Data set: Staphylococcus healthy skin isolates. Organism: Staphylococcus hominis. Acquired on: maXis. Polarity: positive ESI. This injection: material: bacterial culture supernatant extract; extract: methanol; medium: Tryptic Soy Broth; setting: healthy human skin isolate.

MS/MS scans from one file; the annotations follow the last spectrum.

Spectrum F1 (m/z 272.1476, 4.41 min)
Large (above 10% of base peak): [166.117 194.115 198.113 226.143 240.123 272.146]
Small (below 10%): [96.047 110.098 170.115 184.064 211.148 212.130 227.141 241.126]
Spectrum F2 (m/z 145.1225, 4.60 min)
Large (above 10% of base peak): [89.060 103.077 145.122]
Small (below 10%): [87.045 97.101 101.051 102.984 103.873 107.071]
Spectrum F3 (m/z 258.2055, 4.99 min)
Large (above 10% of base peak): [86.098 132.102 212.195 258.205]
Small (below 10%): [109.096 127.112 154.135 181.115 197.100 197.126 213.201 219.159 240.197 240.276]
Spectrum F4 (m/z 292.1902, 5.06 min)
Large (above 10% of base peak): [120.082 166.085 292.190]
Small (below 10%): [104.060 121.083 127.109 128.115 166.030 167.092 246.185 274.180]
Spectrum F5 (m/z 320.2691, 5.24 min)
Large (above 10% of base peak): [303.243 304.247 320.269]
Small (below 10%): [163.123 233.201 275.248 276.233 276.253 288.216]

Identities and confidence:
F1 (272.1476): C13H22NO5+; most likely C13H21NO5 as [M+H]+. No structure assigned. Class: Carboxylic acids and derivatives.
Peak formulas, by exact mass: 240.123 C12H18NO4+ loss of CH4O; 226.143 C12H20NO3+ loss of CH2O2; 212.130 C11H18NO3+ loss of C2H4O2; 198.113 C10H16NO3+ loss of C3H6O2; 194.115 C11H16NO2+ loss of C2H6O3; 170.115 C9H16NO2+; 110.098 C7H12N+
F2 (145.1225): C8H17O2+; most likely C8H16O2 as [M+H]+. No structure assigned. Class: Fatty Acyls.
Candidates for C8H16O2 [M+H]+, with the chance of each: octanoate, CCCCCCCC(=O)O 35%; Methyl heptanoate, CCCCCCC(=O)OC 16%; 6-Methylheptanoic acid, CC(C)CCCCC(=O)O 5%; 2-Methylheptanoic acid, CCCCCC(C)C(=O)O 4%; 5-Methylheptanoic acid, CCC(C)CCCC(=O)O 4%; none of these 36%
Peak formulas, by exact mass: 145.122 C8H17O2+ precursor; 103.077 C5H11O2+ loss of C3H6; 97.101 C7H13+ loss of CH4O2; 87.045 C4H7O2+ loss of C4H10
F3 (258.2055): C14H28NO3+; most likely C14H27NO3 as [M+H]+. No structure assigned. Class: Carboxylic acids and derivatives.
Peak formulas, by exact mass: 258.205 C14H28NO3+ precursor; 240.197 C14H26NO2+ loss of H2O; 132.102 C6H14NO2+; 127.112 C8H15O+; 86.098 C5H12N+
F4 (292.1902): Formula C17H25NO3, ion [M+H]+. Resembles Phe-C8:0 (CCCCCCCC(=O)NC(Cc1ccccc1)C(=O)O) but not peak for peak; possibly an isomer.
Peak formulas, by exact mass: 292.190 C17H26NO3+ precursor; 246.185 C16H24NO+ loss of CH2O2; 166.085 C9H12NO2+; 120.082 C8H10N+
F5 (320.2691): C19H34N3O+; most likely C19H33N3O as [M+H]+. No structure assigned.
Candidates for C19H33N3O [M+H]+, with the chance of each: CC(C)CC(CCN(C(C)C)C(C)C)(C(N)=O)c1ccccn1 23%; 3-tetradecylpyrazine-2-carboxamide, CCCCCCCCCCCCCCc1nccnc1C(N)=O 6%; none of these 71%
Peak formulas, by exact mass: 320.269 C19H34N3O+ precursor; 303.243 C19H31N2O+ loss of NH3; 275.248 C18H31N2+ loss of CH3NO
